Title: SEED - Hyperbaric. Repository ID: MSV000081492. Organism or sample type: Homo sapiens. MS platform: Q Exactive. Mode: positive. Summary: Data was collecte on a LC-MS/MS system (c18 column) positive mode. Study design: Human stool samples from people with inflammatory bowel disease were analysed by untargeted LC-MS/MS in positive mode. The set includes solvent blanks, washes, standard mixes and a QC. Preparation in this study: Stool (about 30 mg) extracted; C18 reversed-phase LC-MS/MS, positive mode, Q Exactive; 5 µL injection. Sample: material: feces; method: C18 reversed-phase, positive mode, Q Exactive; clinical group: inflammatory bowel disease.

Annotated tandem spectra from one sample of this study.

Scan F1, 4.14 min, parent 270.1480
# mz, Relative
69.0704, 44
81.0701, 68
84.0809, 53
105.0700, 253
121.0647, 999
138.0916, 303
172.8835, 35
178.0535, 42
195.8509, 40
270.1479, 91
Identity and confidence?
C17H20NO2+; most likely C17H19NO2 as [M+H]+. No structure assigned. Estimated probability 0.92.
Peak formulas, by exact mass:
m/z 69.0704 C5H9+
m/z 81.0701 C6H9+
m/z 84.0809 C5H10N+
m/z 105.0700 C8H9+
m/z 121.0647 C8H9O+
m/z 138.0916 C8H12NO+
m/z 270.1479 C17H20NO2+ (precursor)

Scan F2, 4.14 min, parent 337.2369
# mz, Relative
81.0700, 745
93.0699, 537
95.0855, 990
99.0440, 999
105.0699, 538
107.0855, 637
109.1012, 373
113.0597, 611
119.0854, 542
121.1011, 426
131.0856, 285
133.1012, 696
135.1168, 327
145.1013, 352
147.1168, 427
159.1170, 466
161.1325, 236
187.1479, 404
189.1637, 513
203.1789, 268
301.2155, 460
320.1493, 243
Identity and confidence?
The ion is C20H33O4+. Estimated probability 1.00.
Peak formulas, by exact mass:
m/z 81.0700 C6H9+
m/z 93.0699 C7H9+
m/z 95.0855 C7H11+
m/z 99.0440 C5H7O2+
m/z 105.0699 C8H9+
m/z 107.0855 C8H11+
m/z 109.1012 C8H13+
m/z 113.0597 C6H9O2+
m/z 119.0854 C9H11+
m/z 121.1011 C9H13+
m/z 131.0856 C10H11+
m/z 133.1012 C10H13+
m/z 135.1168 C10H15+
m/z 145.1013 C11H13+
m/z 147.1168 C11H15+
m/z 159.1170 C12H15+
m/z 161.1325 C12H17+
m/z 187.1479 C14H19+
m/z 189.1637 C14H21+
m/z 203.1789 C15H23+
m/z 301.2155 C20H29O2+

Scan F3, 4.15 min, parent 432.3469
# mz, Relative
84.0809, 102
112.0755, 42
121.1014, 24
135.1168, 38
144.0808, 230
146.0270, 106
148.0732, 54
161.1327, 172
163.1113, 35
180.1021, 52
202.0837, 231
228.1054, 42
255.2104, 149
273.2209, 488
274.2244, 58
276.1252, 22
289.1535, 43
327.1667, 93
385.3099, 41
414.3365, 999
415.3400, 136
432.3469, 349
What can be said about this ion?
C27H46NO3+; most likely C27H45NO3 as [M+H]+. No structure assigned. Class: Steroids and steroid derivatives. Estimated probability 0.94.
Candidates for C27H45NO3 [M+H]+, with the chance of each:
CC1CNC2(OC3CC4C5CCC6CC(O)CCC6(C)C5CCC4(C)C3C2C)C(O)C1 9%
CC1CNC2C(C)C3C(CC4C5CCC6CC(O)CCC6(C)C5CCC43C)OC2(O)C1 4%
CC1CNC2(CC1O)OC1CC3C4CCC5CC(O)CCC5(C)C4CCC3(C)C1C2C 4%
other 83%
Peak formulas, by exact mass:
m/z 84.0809 C5H10N+
m/z 112.0755 C6H10NO+
m/z 144.0808 C10H10N+
m/z 161.1327 C12H17+
m/z 180.1021 C10H14NO2+
m/z 255.2104 C19H27+
m/z 273.2209 C19H29O+
m/z 385.3099 C26H41O2+
m/z 414.3365 C27H44NO2+
m/z 432.3469 C27H46NO3+ (precursor)

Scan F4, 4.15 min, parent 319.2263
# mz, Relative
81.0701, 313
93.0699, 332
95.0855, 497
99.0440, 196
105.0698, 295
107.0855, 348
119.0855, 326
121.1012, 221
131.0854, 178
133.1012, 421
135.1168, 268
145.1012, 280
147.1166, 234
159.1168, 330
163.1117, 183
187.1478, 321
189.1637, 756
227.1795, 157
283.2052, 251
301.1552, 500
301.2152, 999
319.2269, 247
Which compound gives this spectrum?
The ion is C20H31O3+. Estimated probability 1.00.
Peak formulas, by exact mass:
m/z 81.0701 C6H9+
m/z 93.0699 C7H9+
m/z 95.0855 C7H11+
m/z 99.0440 C5H7O2+
m/z 105.0698 C8H9+
m/z 107.0855 C8H11+
m/z 119.0855 C9H11+
m/z 121.1012 C9H13+
m/z 131.0854 C10H11+
m/z 133.1012 C10H13+
m/z 135.1168 C10H15+
m/z 145.1012 C11H13+
m/z 147.1166 C11H15+
m/z 159.1168 C12H15+
m/z 163.1117 C11H15O+
m/z 187.1478 C14H19+
m/z 189.1637 C14H21+
m/z 227.1795 C17H23+
m/z 283.2052 C20H27O+
m/z 301.2152 C20H29O2+
m/z 319.2269 C20H31O3+ (precursor)

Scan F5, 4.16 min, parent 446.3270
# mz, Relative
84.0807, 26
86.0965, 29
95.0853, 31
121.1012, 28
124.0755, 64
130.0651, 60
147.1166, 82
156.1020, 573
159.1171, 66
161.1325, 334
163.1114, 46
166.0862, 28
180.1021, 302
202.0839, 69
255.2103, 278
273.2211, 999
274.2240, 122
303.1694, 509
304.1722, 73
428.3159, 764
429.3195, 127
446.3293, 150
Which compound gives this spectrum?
The ion is C27H44NO4+. Estimated probability 1.00.
Peak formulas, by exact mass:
m/z 124.0755 C7H10NO+
m/z 130.0651 C9H8N+
m/z 147.1166 C11H15+
m/z 156.1020 C8H14NO2+
m/z 159.1171 C12H15+
m/z 161.1325 C12H17+
m/z 163.1114 C11H15O+
m/z 180.1021 C10H14NO2+
m/z 255.2103 C19H27+
m/z 273.2211 C19H29O+
m/z 428.3159 C27H42NO3+
m/z 446.3293 C27H44NO4+ (precursor)

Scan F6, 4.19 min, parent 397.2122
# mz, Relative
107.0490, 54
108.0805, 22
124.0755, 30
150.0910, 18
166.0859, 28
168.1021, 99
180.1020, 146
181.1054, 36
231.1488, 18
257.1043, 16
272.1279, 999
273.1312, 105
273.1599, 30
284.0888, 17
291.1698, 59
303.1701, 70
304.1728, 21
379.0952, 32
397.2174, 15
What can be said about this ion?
The ion is C23H29N2O4+. Estimated probability 0.97.
Peak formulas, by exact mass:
m/z 107.0490 C7H7O+
m/z 168.1021 C9H14NO2+
m/z 180.1020 C10H14NO2+
m/z 272.1279 C16H18NO3+
m/z 291.1698 C16H23N2O3+
m/z 303.1701 C17H23N2O3+

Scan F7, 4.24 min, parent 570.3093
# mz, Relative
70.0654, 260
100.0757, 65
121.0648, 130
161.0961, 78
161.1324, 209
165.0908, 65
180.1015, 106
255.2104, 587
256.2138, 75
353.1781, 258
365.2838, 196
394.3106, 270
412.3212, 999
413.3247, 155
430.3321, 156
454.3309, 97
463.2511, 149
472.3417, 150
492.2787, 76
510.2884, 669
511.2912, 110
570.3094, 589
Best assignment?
C29H48NO8S+; most likely C29H47NO8S as [M+H]+. No structure assigned. Estimated probability 0.94.
Peak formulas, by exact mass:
m/z 70.0654 C4H8N+
m/z 100.0757 C5H10NO+
m/z 121.0648 C8H9O+
m/z 161.0961 C11H13O+
m/z 161.1324 C12H17+
m/z 165.0908 C10H13O2+
m/z 180.1015 C10H14NO2+
m/z 255.2104 C19H27+
m/z 353.1781 C19H29O4S+
m/z 365.2838 C26H37O+
m/z 394.3106 C27H40NO+
m/z 412.3212 C27H42NO2+
m/z 430.3321 C27H44NO3+
m/z 463.2511 C26H39O5S+
m/z 472.3417 C29H46NO4+
m/z 492.2787 C27H42NO5S+
m/z 510.2884 C27H44NO6S+
m/z 570.3094 C29H48NO8S+ (precursor)

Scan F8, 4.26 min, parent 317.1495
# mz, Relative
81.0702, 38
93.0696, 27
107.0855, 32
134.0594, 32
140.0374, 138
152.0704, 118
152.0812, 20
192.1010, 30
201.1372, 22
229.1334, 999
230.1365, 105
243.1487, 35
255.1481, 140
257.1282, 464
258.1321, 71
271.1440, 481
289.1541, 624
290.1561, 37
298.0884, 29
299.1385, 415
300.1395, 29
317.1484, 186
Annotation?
C17H21N2O4+; most likely C17H20N2O4 as [M+H]+. No structure assigned. Class: Tetrapyrroles and derivatives. Estimated probability 0.84.
Candidates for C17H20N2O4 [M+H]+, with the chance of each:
CCC1=C(C)C(=O)NC1=Cc1[nH]c(C=O)c(CCC(=O)O)c1C (in silico) 11%
CCC1=C(C)C(=Cc2[nH]c(C=O)c(CCC(=O)O)c2C)NC1=O (in silico) 5%
other 84%
Peak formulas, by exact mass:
m/z 152.0704 C8H10NO2+
m/z 229.1334 C14H17N2O+
m/z 255.1481 C16H19N2O+
m/z 257.1282 C15H17N2O2+
m/z 271.1440 C16H19N2O2+
m/z 289.1541 C16H21N2O3+
m/z 299.1385 C17H19N2O3+
m/z 317.1484 C17H21N2O4+ (precursor)

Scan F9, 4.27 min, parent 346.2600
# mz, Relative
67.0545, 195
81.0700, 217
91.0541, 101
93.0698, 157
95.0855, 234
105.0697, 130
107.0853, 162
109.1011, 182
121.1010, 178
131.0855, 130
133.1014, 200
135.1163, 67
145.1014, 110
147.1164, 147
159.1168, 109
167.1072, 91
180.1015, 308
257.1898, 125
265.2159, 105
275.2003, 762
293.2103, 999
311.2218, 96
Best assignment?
The ion is C18H36NO5+. Estimated probability 1.00.
Peak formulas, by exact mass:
m/z 67.0545 C5H7+
m/z 81.0700 C6H9+
m/z 91.0541 C7H7+
m/z 93.0698 C7H9+
m/z 95.0855 C7H11+
m/z 105.0697 C8H9+
m/z 107.0853 C8H11+
m/z 109.1011 C8H13+
m/z 121.1010 C9H13+
m/z 131.0855 C10H11+
m/z 133.1014 C10H13+
m/z 135.1163 C10H15+
m/z 145.1014 C11H13+
m/z 147.1164 C11H15+
m/z 159.1168 C12H15+
m/z 167.1072 C10H15O2+
m/z 180.1015 C10H14NO2+
m/z 257.1898 C18H25O+
m/z 265.2159 C17H29O2+
m/z 275.2003 C18H27O2+
m/z 293.2103 C18H29O3+
m/z 311.2218 C18H31O4+

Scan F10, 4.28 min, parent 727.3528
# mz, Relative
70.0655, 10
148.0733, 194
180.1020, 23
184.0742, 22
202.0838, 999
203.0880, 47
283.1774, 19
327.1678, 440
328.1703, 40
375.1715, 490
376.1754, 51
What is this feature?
Unknown.

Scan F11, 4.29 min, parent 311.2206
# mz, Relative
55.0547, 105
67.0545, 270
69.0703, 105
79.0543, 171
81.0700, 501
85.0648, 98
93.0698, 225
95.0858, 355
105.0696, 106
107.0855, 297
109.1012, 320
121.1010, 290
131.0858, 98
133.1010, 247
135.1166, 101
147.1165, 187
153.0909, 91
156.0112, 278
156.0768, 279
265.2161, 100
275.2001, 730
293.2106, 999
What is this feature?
The ion is C18H31O4+. Estimated probability 1.00.
Peak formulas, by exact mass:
m/z 55.0547 C4H7+
m/z 67.0545 C5H7+
m/z 69.0703 C5H9+
m/z 79.0543 C6H7+
m/z 81.0700 C6H9+
m/z 85.0648 C5H9O+
m/z 93.0698 C7H9+
m/z 95.0858 C7H11+
m/z 105.0696 C8H9+
m/z 107.0855 C8H11+
m/z 109.1012 C8H13+
m/z 121.1010 C9H13+
m/z 131.0858 C10H11+
m/z 133.1010 C10H13+
m/z 135.1166 C10H15+
m/z 147.1165 C11H15+
m/z 153.0909 C9H13O2+
m/z 265.2161 C17H29O2+
m/z 275.2001 C18H27O2+
m/z 293.2106 C18H29O3+

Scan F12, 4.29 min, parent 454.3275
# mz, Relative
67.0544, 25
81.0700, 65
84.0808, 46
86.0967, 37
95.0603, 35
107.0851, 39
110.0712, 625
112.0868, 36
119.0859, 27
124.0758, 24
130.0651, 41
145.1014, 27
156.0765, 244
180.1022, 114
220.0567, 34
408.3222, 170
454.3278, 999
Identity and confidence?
C24H44N3O5+; most likely C24H43N3O5 as [M+H]+. No structure assigned. Estimated probability 0.70.
Peak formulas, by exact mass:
m/z 67.0544 C5H7+
m/z 81.0700 C6H9+
m/z 84.0808 C5H10N+
m/z 86.0967 C5H12N+
m/z 95.0603 C5H7N2+
m/z 107.0851 C8H11+
m/z 110.0712 C5H8N3+
m/z 112.0868 C5H10N3+
m/z 119.0859 C9H11+
m/z 130.0651 C9H8N+
m/z 145.1014 C11H13+
m/z 156.0765 C6H10N3O2+
m/z 180.1022 C10H14NO2+
m/z 408.3222 C23H42N3O3+
m/z 454.3278 C24H44N3O5+ (precursor)

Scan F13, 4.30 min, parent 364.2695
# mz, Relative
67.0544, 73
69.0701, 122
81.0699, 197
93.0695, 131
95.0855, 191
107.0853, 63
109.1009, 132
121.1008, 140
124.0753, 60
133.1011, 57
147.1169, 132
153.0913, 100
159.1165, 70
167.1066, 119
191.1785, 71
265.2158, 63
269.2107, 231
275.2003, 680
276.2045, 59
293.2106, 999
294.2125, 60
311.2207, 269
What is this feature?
C18H38NO6+; most likely C18H34O6 as [M+NH4]+. No structure assigned. Estimated probability 0.97.
Peak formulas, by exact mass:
m/z 67.0544 C5H7+
m/z 69.0701 C5H9+
m/z 81.0699 C6H9+
m/z 93.0695 C7H9+
m/z 95.0855 C7H11+
m/z 107.0853 C8H11+
m/z 109.1009 C8H13+
m/z 121.1008 C9H13+
m/z 133.1011 C10H13+
m/z 147.1169 C11H15+
m/z 153.0913 C9H13O2+
m/z 159.1165 C12H15+
m/z 167.1066 C10H15O2+
m/z 265.2158 C17H29O2+
m/z 269.2107 C16H29O3+
m/z 275.2003 C18H27O2+
m/z 293.2106 C18H29O3+
m/z 311.2207 C18H31O4+

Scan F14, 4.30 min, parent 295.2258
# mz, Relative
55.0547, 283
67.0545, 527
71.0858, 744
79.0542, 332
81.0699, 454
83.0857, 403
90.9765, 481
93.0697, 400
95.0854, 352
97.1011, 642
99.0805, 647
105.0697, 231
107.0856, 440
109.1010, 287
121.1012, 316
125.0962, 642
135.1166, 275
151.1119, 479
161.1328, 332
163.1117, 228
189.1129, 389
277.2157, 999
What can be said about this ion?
The ion is C18H31O3+. Estimated probability 1.00.
Peak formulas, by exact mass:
m/z 55.0547 C4H7+
m/z 67.0545 C5H7+
m/z 71.0858 C5H11+
m/z 79.0542 C6H7+
m/z 81.0699 C6H9+
m/z 83.0857 C6H11+
m/z 93.0697 C7H9+
m/z 95.0854 C7H11+
m/z 97.1011 C7H13+
m/z 99.0805 C6H11O+
m/z 105.0697 C8H9+
m/z 107.0856 C8H11+
m/z 109.1010 C8H13+
m/z 121.1012 C9H13+
m/z 125.0962 C8H13O+
m/z 135.1166 C10H15+
m/z 151.1119 C10H15O+
m/z 161.1328 C12H17+
m/z 163.1117 C11H15O+
m/z 277.2157 C18H29O2+

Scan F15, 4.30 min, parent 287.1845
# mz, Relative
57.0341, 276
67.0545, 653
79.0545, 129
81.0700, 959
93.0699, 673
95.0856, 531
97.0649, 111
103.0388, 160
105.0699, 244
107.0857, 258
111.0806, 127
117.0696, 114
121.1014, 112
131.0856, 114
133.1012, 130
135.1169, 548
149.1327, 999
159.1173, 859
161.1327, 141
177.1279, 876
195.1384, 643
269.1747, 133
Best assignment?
The ion is C15H27O5+. Estimated probability 0.97.
Peak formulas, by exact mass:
m/z 57.0341 C3H5O+
m/z 67.0545 C5H7+
m/z 79.0545 C6H7+
m/z 81.0700 C6H9+
m/z 93.0699 C7H9+
m/z 95.0856 C7H11+
m/z 97.0649 C6H9O+
m/z 103.0388 C4H7O3+
m/z 105.0699 C8H9+
m/z 107.0857 C8H11+
m/z 111.0806 C7H11O+
m/z 117.0696 C9H9+
m/z 121.1014 C9H13+
m/z 131.0856 C10H11+
m/z 133.1012 C10H13+
m/z 135.1169 C10H15+
m/z 149.1327 C11H17+
m/z 159.1173 C12H15+
m/z 161.1327 C12H17+
m/z 177.1279 C12H17O+
m/z 195.1384 C12H19O2+
m/z 269.1747 C15H25O4+

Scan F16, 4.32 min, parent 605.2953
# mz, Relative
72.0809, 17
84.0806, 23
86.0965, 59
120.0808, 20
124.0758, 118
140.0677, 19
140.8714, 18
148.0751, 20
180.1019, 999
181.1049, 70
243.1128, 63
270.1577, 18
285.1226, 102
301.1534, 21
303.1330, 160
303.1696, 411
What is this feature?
The ion is C33H41N4O7+. Estimated probability 0.90.
Peak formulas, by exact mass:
m/z 86.0965 C5H12N+
m/z 124.0758 C7H10NO+
m/z 180.1019 C10H14NO2+
m/z 243.1128 C14H15N2O2+
m/z 285.1226 C16H17N2O3+
m/z 303.1330 C16H19N2O4+
m/z 303.1696 C17H23N2O3+

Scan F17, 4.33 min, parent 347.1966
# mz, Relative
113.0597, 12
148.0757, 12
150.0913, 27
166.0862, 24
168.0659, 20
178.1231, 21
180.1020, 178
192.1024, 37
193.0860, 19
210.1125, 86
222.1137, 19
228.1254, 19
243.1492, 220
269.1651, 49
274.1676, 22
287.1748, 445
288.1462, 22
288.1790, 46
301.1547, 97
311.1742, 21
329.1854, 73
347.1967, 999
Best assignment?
C19H27N2O4+; most likely C19H26N2O4 as [M+H]+. No structure assigned. Estimated probability 0.70.
Peak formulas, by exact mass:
m/z 150.0913 C9H12NO+
m/z 166.0862 C9H12NO2+
m/z 168.0659 C8H10NO3+
m/z 178.1231 C11H16NO+
m/z 180.1020 C10H14NO2+
m/z 192.1024 C11H14NO2+
m/z 193.0860 C11H13O3+
m/z 210.1125 C11H16NO3+
m/z 243.1492 C15H19N2O+
m/z 269.1651 C17H21N2O+
m/z 287.1748 C17H23N2O2+
m/z 301.1547 C17H21N2O3+
m/z 311.1742 C19H23N2O2+
m/z 329.1854 C19H25N2O3+
m/z 347.1967 C19H27N2O4+ (precursor)

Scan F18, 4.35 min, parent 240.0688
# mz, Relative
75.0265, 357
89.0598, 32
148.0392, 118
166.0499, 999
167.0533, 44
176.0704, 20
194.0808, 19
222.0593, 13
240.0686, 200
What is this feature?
C11H14NO3S+; most likely C11H13NO3S as [M+H]+. No structure assigned. Estimated probability 0.85.
Candidates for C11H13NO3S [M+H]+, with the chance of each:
3-[5-(2-methylsulfanylethoxy)-2-pyridinyl]prop-2-enoic acid, CSCCOc1ccc(C=CC(=O)O)nc1 22%
CSCCOc1ccc2c(c1)OCC2=NO 7%
CC1CSC(C(=O)O)(c2ccccc2O)N1 6%
other 65%
Peak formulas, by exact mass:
m/z 75.0265 C3H7S+
m/z 148.0392 C8H6NO2+
m/z 166.0499 C8H8NO3+
m/z 240.0686 C11H14NO3S+ (precursor)

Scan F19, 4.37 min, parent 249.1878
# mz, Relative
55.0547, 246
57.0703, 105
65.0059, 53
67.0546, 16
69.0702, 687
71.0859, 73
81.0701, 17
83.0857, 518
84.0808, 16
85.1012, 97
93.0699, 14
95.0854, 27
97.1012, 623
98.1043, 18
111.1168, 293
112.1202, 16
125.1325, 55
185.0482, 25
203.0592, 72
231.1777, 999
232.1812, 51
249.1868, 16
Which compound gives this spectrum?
C13H29O2S+; most likely C13H28O2S as [M+H]+. No structure assigned. Estimated probability 0.98.
Peak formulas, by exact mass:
m/z 55.0547 C4H7+
m/z 57.0703 C4H9+
m/z 65.0059 CH5OS+
m/z 69.0702 C5H9+
m/z 71.0859 C5H11+
m/z 83.0857 C6H11+
m/z 85.1012 C6H13+
m/z 97.1012 C7H13+
m/z 111.1168 C8H15+
m/z 125.1325 C9H17+
m/z 231.1777 C13H27OS+
m/z 249.1868 C13H29O2S+ (precursor)

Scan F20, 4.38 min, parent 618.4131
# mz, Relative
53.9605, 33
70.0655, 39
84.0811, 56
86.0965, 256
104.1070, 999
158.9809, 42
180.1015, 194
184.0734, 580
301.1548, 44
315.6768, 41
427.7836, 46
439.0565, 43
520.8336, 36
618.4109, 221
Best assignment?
Lipid: PC 24:2 (C32H60NO8P, [M+H]+). Only the total of carbons and double bonds is known.
Peak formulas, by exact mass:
m/z 84.0811 C5H10N+
m/z 86.0965 C5H12N+
m/z 104.1070 C5H14NO+
m/z 180.1015 C10H14NO2+
m/z 184.0734 C5H15NO4P+
m/z 618.4109 C32H61NO8P+ (precursor)

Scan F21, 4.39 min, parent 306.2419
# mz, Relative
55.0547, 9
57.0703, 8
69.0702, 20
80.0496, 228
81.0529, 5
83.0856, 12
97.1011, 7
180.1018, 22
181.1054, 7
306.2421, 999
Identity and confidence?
The ion is C19H32NO2+. Estimated probability 1.00.
Peak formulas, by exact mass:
m/z 69.0702 C5H9+
m/z 80.0496 C5H6N+
m/z 83.0856 C6H11+
m/z 180.1018 C10H14NO2+
m/z 306.2421 C19H32NO2+ (precursor)

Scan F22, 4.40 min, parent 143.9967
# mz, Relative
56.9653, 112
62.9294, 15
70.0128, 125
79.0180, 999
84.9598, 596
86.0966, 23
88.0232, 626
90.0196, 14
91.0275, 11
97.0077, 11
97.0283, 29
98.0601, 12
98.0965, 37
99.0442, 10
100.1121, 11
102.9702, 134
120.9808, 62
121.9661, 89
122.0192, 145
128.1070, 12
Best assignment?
No confident match or formula.

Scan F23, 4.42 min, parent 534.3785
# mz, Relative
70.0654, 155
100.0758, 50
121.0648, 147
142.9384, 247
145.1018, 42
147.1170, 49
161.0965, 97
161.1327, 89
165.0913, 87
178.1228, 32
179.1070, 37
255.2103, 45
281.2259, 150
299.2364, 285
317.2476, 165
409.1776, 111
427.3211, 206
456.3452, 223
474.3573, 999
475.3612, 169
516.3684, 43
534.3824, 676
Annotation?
No annotation.

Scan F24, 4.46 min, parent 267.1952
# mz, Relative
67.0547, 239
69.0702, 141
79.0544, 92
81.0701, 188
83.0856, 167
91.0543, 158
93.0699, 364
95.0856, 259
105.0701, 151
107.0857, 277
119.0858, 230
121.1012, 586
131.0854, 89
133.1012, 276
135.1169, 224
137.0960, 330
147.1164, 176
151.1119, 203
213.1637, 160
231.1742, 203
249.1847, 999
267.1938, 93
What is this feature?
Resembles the [M+H-2H2O]+ spectrum of FA 18:2;O3 (m/z 293.2111); the precursor differs by -C2H2. 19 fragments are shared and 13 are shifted. Ion formula C16H27O3+. The formula is firmer than the structure.
Peak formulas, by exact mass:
m/z 67.0547 C5H7+
m/z 69.0702 C5H9+
m/z 79.0544 C6H7+
m/z 81.0701 C6H9+
m/z 83.0856 C6H11+
m/z 91.0543 C7H7+
m/z 93.0699 C7H9+
m/z 95.0856 C7H11+
m/z 105.0701 C8H9+
m/z 107.0857 C8H11+
m/z 119.0858 C9H11+
m/z 121.1012 C9H13+
m/z 131.0854 C10H11+
m/z 133.1012 C10H13+
m/z 135.1169 C10H15+
m/z 137.0960 C9H13O+
m/z 147.1164 C11H15+
m/z 151.1119 C10H15O+
m/z 213.1637 C16H21+
m/z 231.1742 C16H23O+
m/z 249.1847 C16H25O2+
m/z 267.1938 C16H27O3+ (precursor)

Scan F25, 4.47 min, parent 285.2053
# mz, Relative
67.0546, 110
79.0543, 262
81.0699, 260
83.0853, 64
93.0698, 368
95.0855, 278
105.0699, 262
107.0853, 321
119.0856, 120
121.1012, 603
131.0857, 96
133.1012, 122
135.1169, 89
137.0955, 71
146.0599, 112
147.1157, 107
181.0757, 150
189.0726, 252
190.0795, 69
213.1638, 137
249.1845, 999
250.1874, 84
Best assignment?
The ion is C16H29O4+. Estimated probability 1.00.
Peak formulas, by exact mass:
m/z 67.0546 C5H7+
m/z 79.0543 C6H7+
m/z 81.0699 C6H9+
m/z 83.0853 C6H11+
m/z 93.0698 C7H9+
m/z 95.0855 C7H11+
m/z 105.0699 C8H9+
m/z 107.0853 C8H11+
m/z 119.0856 C9H11+
m/z 121.1012 C9H13+
m/z 131.0857 C10H11+
m/z 133.1012 C10H13+
m/z 135.1169 C10H15+
m/z 137.0955 C9H13O+
m/z 213.1638 C16H21+
m/z 249.1845 C16H25O2+
